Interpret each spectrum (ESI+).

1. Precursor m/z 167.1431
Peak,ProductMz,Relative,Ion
1,55.0549,0.24,C4H7+
2,56.9652,0.03,
3,57.0339,0.07,C3H5O+
4,57.0704,0.04,C4H9+
5,67.0548,0.35,C5H7+
6,67.9406,0.02,
7,69.0705,0.98,C5H9+ (C6H10O lost)
8,71.0497,0.15,C4H7O+ (C7H12 lost)
9,77.9042,0.02,
10,79.0548,0.16,C6H7+ (C5H12O lost)
11,81.0704,0.50,C6H9+ (C5H10O lost)
12,83.0494,0.04,C5H7O+ (C6H12 lost)
13,83.0860,0.88,C6H11+ (C5H8O lost)
14,85.0653,0.11,C5H9O+ (C6H10 lost)
15,91.0540,0.02,C7H7+ (C4H12O lost)
16,93.0703,0.37,C7H9+ (C4H10O lost)
17,95.0859,0.13,C7H11+ (C4H8O lost)
18,97.0651,0.19,C6H9O+ (C5H10 lost)
19,97.1011,0.07,C7H13+ (C4H6O lost)
20,99.0801,0.05,C6H11O+ (C5H8 lost)
21,107.0858,0.35,C8H11+ (C3H8O lost)
22,109.1009,0.09,C8H13+ (C3H6O lost)
23,111.0807,0.24,C7H11O+ (C4H8 lost)
24,121.0645,0.02,
25,121.1013,0.15,C9H13+ (C2H6O lost)
26,123.1161,0.08,
27,125.0955,0.06,C8H13O+ (C3H6 lost)
28,149.1325,1.00,C11H17+ (H2O lost)
29,167.1420,0.94,precursor
ID: Level 3: related to the [M+H-2H2O]+ ion of 12-Hydroxy lauric acid, O=C(O)CCCCCCCCCCCO, with -CH2 (-14.0157 Da). That gives C11H19O+. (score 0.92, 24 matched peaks). RT = 4.1 min

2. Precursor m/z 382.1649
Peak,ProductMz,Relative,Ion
1,69.0706,0.06,C5H9+
2,81.0340,0.07,C5H5O+
3,91.0545,0.16,C7H7+
4,94.8590,0.06,
5,103.0543,0.09,C8H7+
6,117.0702,0.12,C9H9+
7,120.0805,0.14,C8H10N+
8,121.0286,0.05,C7H5O2+
9,129.0703,0.13,C10H9+
10,131.0491,0.07,C9H7O+
11,144.0807,0.08,C10H10N+
12,145.0640,0.10,
13,146.0600,0.14,C9H8NO+
14,156.0816,0.10,C11H10N+
15,160.0750,0.08,
16,170.0966,0.14,C12H12N+
17,172.0757,1.00,C11H10NO+
18,184.0756,0.22,C12H10NO+
19,186.0909,0.10,C12H12NO+
20,196.0757,0.12,C13H10NO+
21,198.0919,0.46,C13H12NO+
22,210.0912,0.18,C14H12NO+
23,214.0869,0.29,C13H12NO2+
24,218.9640,0.41,
25,218.9900,0.09,
26,226.0856,0.26,
27,228.1003,0.16,C11H16O5+•
28,244.0967,0.28,C14H14NO3+
29,274.1211,0.15,C16H18O4+•
30,303.3142,0.07,
31,364.1548,0.10,C22H22NO4+ (H2O lost)
ID: Ion formula C22H24NO5+; adduct and structure open. Estimated probability 0.95. RT = 4.0 min

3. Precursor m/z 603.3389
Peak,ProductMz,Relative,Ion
1,69.0702,0.03,
2,70.0657,1.00,C4H8N+
3,72.0814,0.02,
4,76.0897,0.01,
5,86.0969,0.50,C5H12N+
6,116.0718,0.02,
7,120.0809,0.27,C8H10N+
8,183.1508,0.02,
9,216.1014,0.03,
10,228.1224,0.03,
11,229.1545,0.85,C11H21N2O3+
12,234.1117,0.10,
13,262.1070,0.08,
14,263.1378,0.04,
15,345.3437,0.01,
16,346.3262,0.02,
17,368.3164,0.02,
18,375.1888,0.02,
19,380.3680,0.02,
20,403.7741,0.01,
ID: Ion formula C31H47N4O8+; adduct and structure open. Class: Polypeptides. Estimated probability 0.98. RT = 4.1 min

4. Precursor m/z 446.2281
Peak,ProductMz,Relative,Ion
1,56.9922,0.03,
2,70.0657,0.62,C4H8N+
3,74.0968,0.05,C4H12N+
4,86.0969,0.89,C5H12N+
5,115.0661,0.03,
6,116.0708,1.00,C5H10NO2+
7,120.0810,0.13,C8H10N+
8,190.0851,0.10,
9,229.1561,0.03,
10,303.3224,0.04,
11,347.1192,0.05,
12,430.8003,0.03,
ID: Ion C23H32N3O6+, likely [M+H]+ of C23H31N3O6; structure open. Class: Carboxylic acids and derivatives. Estimated probability 0.94. RT = 4.1 min

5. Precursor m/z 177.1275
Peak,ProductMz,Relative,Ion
1,55.0185,0.04,C3H3O+
2,59.0497,0.05,C3H7O+
3,67.0549,0.14,C5H7+
4,69.0705,0.04,C5H9+
5,79.0547,0.16,C6H7+ (C6H10O lost)
6,79.0595,0.02,
7,81.0340,0.03,C5H5O+ (C7H12 lost)
8,81.0704,0.27,C6H9+ (C6H8O lost)
9,83.0496,0.03,C5H7O+ (C7H10 lost)
10,83.0859,0.02,C6H11+ (C6H6O lost)
11,88.0219,0.02,
12,91.0546,0.15,C7H7+ (C5H10O lost)
13,93.0703,0.33,C7H9+ (C5H8O lost)
14,95.0492,0.05,C6H7O+ (C6H10 lost)
15,95.0861,0.07,C7H11+ (C5H6O lost)
16,97.0651,0.05,C6H9O+ (C6H8 lost)
17,105.0706,0.10,C8H9+ (C4H8O lost)
18,107.0492,0.02,C7H7O+ (C5H10 lost)
19,107.0861,0.13,C8H11+ (C4H6O lost)
20,109.0650,0.04,C7H9O+ (C5H8 lost)
21,111.0805,0.03,C7H11O+ (C5H6 lost)
22,117.0334,0.02,
23,117.0700,0.17,C9H9+ (C3H8O lost)
24,119.0857,0.05,C9H11+ (C3H6O lost)
25,121.0651,0.02,C8H9O+ (C4H8 lost)
26,121.1013,0.09,C9H13+ (C3H4O lost)
27,131.0857,0.19,C10H11+ (C2H6O lost)
28,133.1012,0.32,C10H13+ (C2H4O lost)
29,135.0805,0.07,C9H11O+ (C3H6 lost)
30,135.1168,0.10,C10H15+ (C2H2O lost)
31,145.0289,0.02,
32,149.0960,0.03,C10H13O+ (C2H4 lost)
33,149.1325,0.14,C11H17+ (CO lost)
34,159.0814,0.02,
35,159.1169,0.40,C12H15+ (H2O lost)
36,177.1273,1.00,precursor
ID: Ion formula C12H17O+; adduct and structure open. Estimated probability 1.00. RT = 4.1 min

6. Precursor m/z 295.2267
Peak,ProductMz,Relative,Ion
1,55.0186,0.25,C3H3O+
2,55.0549,0.43,C4H7+
3,67.0549,1.00,C5H7+
4,69.0705,0.63,C5H9+
5,71.0861,0.44,C5H11+
6,79.0548,0.45,C6H7+
7,81.0704,0.94,C6H9+
8,83.0497,0.23,C5H7O+
9,83.0861,0.40,C6H11+
10,91.0545,0.26,C7H7+
11,93.0703,0.73,C7H9+
12,95.0496,0.21,C6H7O+
13,95.0859,0.79,C7H11+
14,97.0651,0.20,C6H9O+
15,97.1015,0.43,C7H13+
16,99.0808,0.32,C6H11O+
17,105.0703,0.27,C8H9+
18,107.0859,0.54,C8H11+
19,109.1015,0.56,C8H13+
20,111.0807,0.26,C7H11O+
21,119.0857,0.34,C9H11+
22,121.1013,0.38,C9H13+
23,123.0805,0.35,C8H11O+
24,125.0962,0.31,C8H13O+
25,133.1012,0.27,C10H13+
26,135.1169,0.36,C10H15+
27,137.0961,0.40,C9H13O+
28,139.1117,0.23,C9H15O+
29,147.1168,0.31,C11H15+
30,149.1326,0.25,C11H17+
31,151.1118,0.44,C10H15O+
32,161.1324,0.21,C12H17+
33,165.1273,0.21,C11H17O+
34,249.2217,0.18,C17H29O+ (CH2O2 lost)
35,277.2161,0.90,C18H29O2+ (H2O lost)
36,295.2264,0.37,precursor
ID: Ion formula C18H31O3+; adduct and structure open. Estimated probability 1.00. RT = 4.1 min

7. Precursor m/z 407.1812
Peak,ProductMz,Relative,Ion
1,55.0671,0.02,
2,57.0704,0.08,C4H9+
3,66.0562,0.02,
4,78.8867,0.02,
5,84.0450,0.26,C4H6NO+
6,85.0651,0.08,C5H9O+
7,86.0967,0.03,
8,102.0554,0.34,C4H8NO2+
9,107.0493,0.03,
10,120.0809,1.00,C8H10N+
11,130.0498,0.16,C5H8NO3+
12,148.0606,0.27,C5H10NO4+
13,166.0860,0.13,C9H12NO2+
14,218.1662,0.13,C15H22O+•
15,218.1928,0.13,
16,232.1322,0.07,
17,297.1674,0.06,
ID: Ion C20H27N2O7+, likely [M+H]+ of C20H26N2O7; structure open. Estimated probability 0.97. RT = 4.1 min.
Chance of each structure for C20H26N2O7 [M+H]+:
- CC(C)CC(=O)C(=O)NC(Cc1ccccc1)C(=O)NC(CCC(=O)O)C(=O)O (in silico), p=0.09
- CC(C)CC(=O)C(=O)NC(CCC(=O)O)C(=O)NC(Cc1ccccc1)C(=O)O (in silico), p=0.05
- none of these, p=0.86

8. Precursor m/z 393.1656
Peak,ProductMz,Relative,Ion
1,57.0706,0.09,C4H9+
2,74.0242,0.08,C2H4NO2+
3,85.0652,0.11,C5H9O+
4,86.0968,0.05,C5H12N+
5,88.0399,0.24,C3H6NO2+
6,107.0208,0.02,
7,116.0342,0.09,C4H6NO3+
8,120.0810,1.00,C8H10N+
9,134.0448,0.27,C4H8NO4+
10,136.0759,0.04,
11,166.0863,0.04,
12,216.1022,0.04,C13H14NO2+
13,232.1339,0.08,C14H18NO2+
14,244.0979,0.02,
ID: Ion C19H25N2O7+, likely [M+H]+ of C19H24N2O7; structure open. Class: Carboxylic acids and derivatives. Estimated probability 0.99. RT = 4.1 min

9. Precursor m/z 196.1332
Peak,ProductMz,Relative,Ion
1,57.0707,0.01,
2,67.0548,0.04,C5H7+
3,68.0582,0.02,
4,69.0705,0.10,C5H9+
5,73.0291,0.01,
6,73.0655,0.01,
7,79.0549,0.02,
8,80.0581,0.01,
9,81.0578,0.04,
10,81.0703,0.05,C6H9+
11,82.0657,0.22,C5H8N+
12,82.0736,0.04,
13,83.0497,0.01,
14,83.0863,0.01,
15,91.0549,0.02,
16,92.0581,0.01,
17,93.0701,0.02,
18,94.0656,0.75,C6H8N+
19,95.0861,0.02,
20,96.0891,0.02,
21,97.0655,0.01,
22,107.0859,0.01,
23,108.0812,0.13,C7H10N+ (C4H8O2 lost)
24,108.0892,0.02,
25,118.0733,0.01,
26,122.0602,0.01,
27,132.0894,0.01,
28,134.1047,0.04,
29,136.1201,0.03,
30,140.0706,0.11,C7H10NO2+ (C4H8 lost)
31,150.1276,0.91,C10H16N+ (CH2O2 lost)
32,160.1201,0.02,
33,168.1380,0.02,
34,178.1309,0.01,
35,196.1331,1.00,precursor
ID: Ion formula C11H18NO2+; adduct and structure open. Estimated probability 0.99. RT = 4.1 min

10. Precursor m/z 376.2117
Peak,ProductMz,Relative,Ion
1,67.0548,0.08,C5H7+
2,69.0707,0.03,
3,79.0545,0.03,
4,81.0703,0.10,C6H9+
5,83.0861,0.03,
6,85.1096,0.02,
7,86.0964,0.02,
8,91.0545,0.05,C7H7+
9,93.0700,0.08,C7H9+
10,107.0856,0.04,
11,111.0797,0.02,
12,119.0490,0.06,C8H7O+
13,120.0812,0.04,
14,123.0440,0.06,C7H7O2+
15,133.1016,0.03,
16,135.1162,0.03,
17,136.0758,1.00,C8H10NO+
18,147.0441,0.03,
19,149.1319,0.05,C11H17+
20,159.1173,0.03,
21,165.0547,0.39,C9H9O3+
22,182.0812,0.42,C9H12NO3+
23,235.9509,0.02,
24,303.3142,0.03,
25,330.2054,0.07,
26,358.1612,0.04,
ID: Ion C21H30NO5+, likely [M+H]+ of C21H29NO5; structure open. Class: Carboxylic acids and derivatives. Estimated probability 0.81. RT = 4.0 min

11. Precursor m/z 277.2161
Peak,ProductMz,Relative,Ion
1,55.0186,0.10,C3H3O+
2,55.0549,0.25,C4H7+
3,67.0548,0.58,C5H7+
4,69.0705,0.29,C5H9+
5,71.0861,0.17,C5H11+
6,79.0547,0.51,C6H7+
7,81.0704,0.54,C6H9+
8,83.0495,0.10,C5H7O+
9,83.0860,0.17,C6H11+
10,91.0547,0.21,C7H7+
11,93.0703,0.96,C7H9+
12,95.0495,0.12,C6H7O+
13,95.0859,0.47,C7H11+
14,97.0652,0.11,C6H9O+
15,97.1016,0.11,C7H13+
16,99.0808,0.12,C6H11O+
17,105.0701,0.23,C8H9+
18,107.0858,0.59,C8H11+
19,109.1014,0.26,C8H13+
20,111.0806,0.10,C7H11O+
21,119.0859,0.22,C9H11+
22,121.1014,0.40,C9H13+
23,123.1166,0.09,C9H15+
24,133.1013,0.23,C10H13+
25,135.1168,0.41,C10H15+
26,145.1011,0.11,C11H13+
27,147.1165,0.18,C11H15+
28,149.1326,0.28,C11H17+
29,151.1119,0.15,C10H15O+
30,161.1320,0.17,C12H17+
31,163.1115,0.13,C11H15O+
32,163.1478,0.11,C12H19+
33,165.1268,0.08,C11H17O+
34,175.1475,0.09,
35,259.2055,0.14,C18H27O+ (H2O lost)
36,277.2161,1.00,precursor
ID: Ion formula C18H29O2+; adduct and structure open. Estimated probability 1.00. RT = 4.1 min

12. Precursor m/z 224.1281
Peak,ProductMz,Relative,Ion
1,57.0706,0.01,
2,69.0705,0.17,C5H9+
3,80.0499,0.04,C5H6N+
4,81.0577,0.02,
5,82.0656,0.18,C5H8N+
6,94.0655,0.51,C6H8N+
7,108.0811,0.09,C7H10N+
8,110.0603,0.11,C6H8NO+
9,122.0602,0.23,C7H8NO+
10,136.0758,0.02,
11,136.1122,0.10,C9H14N+ (C3H4O3 lost)
12,140.0708,0.08,C7H10NO2+ (C5H8O lost)
13,148.1125,0.01,
14,150.1277,0.75,C10H16N+ (C2H2O3 lost)
15,160.1120,0.09,C11H14N+ (CH2O2 + H2O lost)
16,168.1384,0.01,
17,178.1226,0.55,C11H16NO+ (CH2O2 lost)
18,182.1175,0.06,C10H16NO2+ (C2H2O lost)
19,196.1331,1.00,C11H18NO2+ (CO lost)
20,206.1175,0.01,
21,217.9718,0.06,
22,224.1277,0.03,precursor
ID: Ion formula C12H18NO3+; adduct and structure open. Estimated probability 1.00. RT = 4.1 min

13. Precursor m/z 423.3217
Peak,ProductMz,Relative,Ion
1,58.0657,0.10,C3H8N+
2,76.0397,0.01,
3,81.0699,0.04,C6H9+
4,83.0495,0.04,C5H7O+
5,103.0903,0.01,
6,149.0957,0.05,C10H13O+
7,166.0868,0.02,
8,178.1222,0.05,C11H16NO+
9,184.0964,0.05,C9H14NO3+
10,221.0473,0.02,
11,224.1283,0.07,C12H18NO3+
12,240.1956,0.50,C14H26NO2+
13,240.2236,0.02,
14,241.1529,0.02,
15,350.2334,0.02,
16,423.3212,1.00,precursor
ID: Ion C24H43N2O4+, likely [M+H]+ of C24H42N2O4; structure open. Class: Carboxylic acids and derivatives. Estimated probability 0.88. RT = 4.1 min.
Chance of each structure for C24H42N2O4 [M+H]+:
- CC1(C)CC2(CC(C)(C)N1)OC1(CCCCCCCCCCC1)N(CC(=O)O)C2=O (in silico), p=0.15
- none of these, p=0.85

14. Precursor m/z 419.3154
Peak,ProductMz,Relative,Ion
1,57.0706,0.61,C4H9+
2,69.0705,0.05,C5H9+
3,71.0861,1.00,C5H11+
4,85.1016,0.44,C6H13+
5,87.0402,0.05,
6,149.0234,0.83,C8H5O3+
7,167.0341,0.05,C8H7O4+
8,182.0960,0.07,
9,210.0913,0.23,
10,225.1020,0.06,
11,326.9894,0.04,
12,373.1546,0.11,
13,409.8681,0.04,
14,410.9739,0.05,
ID: Ion formula C26H43O4+; adduct and structure open. Class: Benzene and substituted derivatives. Estimated probability 1.00. RT = 4.1 min

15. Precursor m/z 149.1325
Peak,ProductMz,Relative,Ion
1,53.0393,0.01,
2,55.0549,0.09,C4H7+ (C7H10 lost)
3,57.0707,0.01,
4,65.0392,0.03,
5,67.0549,0.40,C5H7+ (C6H10 lost)
6,69.0705,0.24,C5H9+ (C6H8 lost)
7,73.0475,0.03,
8,75.0267,0.02,
9,79.0548,0.47,C6H7+ (C5H10 lost)
10,81.0704,0.99,C6H9+ (C5H8 lost)
11,83.0860,0.08,C6H11+ (C5H6 lost)
12,91.0549,0.09,C7H7+ (C4H10 lost)
13,93.0368,0.03,
14,93.0703,0.96,C7H9+ (C4H8 lost)
15,95.0496,0.03,
16,95.0860,0.16,C7H11+ (C4H6 lost)
17,105.0702,0.03,
18,107.0494,0.02,
19,107.0859,0.86,C8H11+ (C3H6 lost)
20,109.0649,0.01,
21,119.0855,0.02,
22,121.0285,0.05,
23,121.0387,0.01,
24,121.0653,0.02,
25,121.1014,0.28,C9H13+ (C2H4 lost)
26,147.1170,0.01,
27,149.1325,1.00,precursor
ID: Ion formula C11H17+; adduct and structure open. Estimated probability 1.00. Co-elutes with scan 11, which gives this ion as a fragment: possibly formed in the source. RT = 4.1 min

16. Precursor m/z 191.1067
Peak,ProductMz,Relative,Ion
1,53.0391,0.02,
2,55.0186,0.03,C3H3O+
3,67.0547,0.03,C5H7+
4,69.0341,0.01,
5,69.0704,0.04,C5H9+
6,79.0548,0.31,C6H7+
7,81.0339,0.02,C5H5O+
8,81.0703,0.04,C6H9+
9,83.0131,0.02,C4H3O2+
10,91.0546,0.02,C7H7+
11,93.0702,0.07,C7H9+ (C5H6O2 lost)
12,95.0496,0.11,C6H7O+ (C6H8O lost)
13,95.0859,0.08,C7H11+ (C5H4O2 lost)
14,97.0282,0.01,
15,103.0542,0.01,
16,105.0701,0.01,
17,106.0416,0.02,
18,107.0494,0.42,C7H7O+ (C5H8O lost)
19,107.0858,0.02,C8H11+ (C4H4O2 lost)
20,109.0288,0.18,C6H5O2+ (C6H10 lost)
21,117.0701,0.10,C9H9+ (C3H6O2 lost)
22,119.0489,0.02,
23,121.0282,0.02,C7H5O2+ (C5H10 lost)
24,121.0650,0.03,C8H9O+ (C4H6O lost)
25,123.0439,0.02,
26,131.0492,0.01,
27,134.0367,0.08,C8H6O2+•
28,135.0442,0.13,C8H7O2+ (C4H8 lost)
29,139.9816,0.03,
30,145.1011,0.02,C11H13+ (CH2O2 lost)
31,149.0597,0.01,
32,154.9700,0.01,
33,163.1115,0.02,C11H15O+ (CO lost)
34,167.9785,0.05,
35,173.0593,0.02,
36,191.1065,1.00,precursor
ID: Ion formula C12H15O2+; adduct and structure open. Estimated probability 0.99. RT = 4.1 min

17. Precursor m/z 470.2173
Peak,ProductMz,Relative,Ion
1,55.0546,0.05,C4H7+
2,57.0340,0.05,C3H5O+
3,69.0338,0.04,C4H5O+
4,73.0288,0.04,C3H5O2+
5,81.0335,0.05,C5H5O+
6,83.0499,0.25,C5H7O+
7,86.0966,0.05,C5H12N+
8,95.0492,0.15,C6H7O+
9,103.0390,0.12,C4H7O3+
10,111.0443,1.00,C6H7O2+
11,124.9944,0.03,
12,140.0678,0.13,
13,235.0992,0.43,C16H13NO+•
14,248.1060,0.12,
15,249.1146,0.04,
16,268.1330,0.09,C17H18NO2+
17,270.1485,0.08,C17H20NO2+
18,277.1093,0.04,
19,304.1707,0.04,C21H22NO+
20,312.1593,0.05,C19H22NO3+
21,349.1657,0.04,C19H25O6+
22,350.1750,0.83,C22H24NO3+
23,374.1726,0.06,
24,392.1830,0.10,C21H28O7+•
25,452.2069,0.48,C26H30NO6+ (H2O lost)
26,470.2174,0.06,precursor
ID: Best ion formula, uncertain: C26H32NO7+. Estimated probability 0.83. RT = 4.1 min

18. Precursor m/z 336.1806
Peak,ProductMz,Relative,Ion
1,55.0549,0.02,
2,67.0549,0.17,C5H7+
3,83.0860,0.02,
4,86.0966,0.02,
5,91.0549,0.02,
6,109.1015,0.24,C8H13+
7,119.0492,0.07,C8H7O+
8,120.0807,0.03,
9,123.0442,0.07,C7H7O2+
10,136.0757,1.00,C8H10NO+
11,139.1270,0.01,
12,147.0441,0.05,C9H7O2+
13,165.0547,0.45,C9H9O3+
14,173.1183,0.04,
15,182.0812,0.55,C9H12NO3+
16,196.0904,0.02,
17,219.1383,0.12,C14H19O2+
18,248.1279,0.04,C14H18NO3+ (C4H8O2 lost)
19,258.8186,0.01,
20,290.1418,0.04,
21,290.1748,0.05,C17H24NO3+ (CH2O2 lost)
22,303.3342,0.03,
ID: Ion C18H26NO5+, likely [M+H]+ of C18H25NO5; structure open. Estimated probability 0.99. RT = 4.1 min.
Chance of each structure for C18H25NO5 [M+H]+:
- 3-(4-hydroxyphenyl)-2-(3-oxononanoylamino)propanoic acid, CCCCCCC(=O)CC(=O)NC(Cc1ccc(O)cc1)C(=O)O, p=0.19
- CC(=O)CCCCCCC(=O)NC(Cc1ccc(O)cc1)C(=O)O (in silico), p=0.09
- none of these, p=0.72

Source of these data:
Organisms in the study include: Botrytis cinerea, Bacillus subtilis
Instrument: Q Exactive HF
Preparation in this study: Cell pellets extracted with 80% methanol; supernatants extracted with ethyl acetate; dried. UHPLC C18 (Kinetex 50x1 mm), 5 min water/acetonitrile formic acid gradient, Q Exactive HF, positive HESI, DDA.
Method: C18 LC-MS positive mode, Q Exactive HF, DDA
Project: Botrytis-Bacillus - Interaction
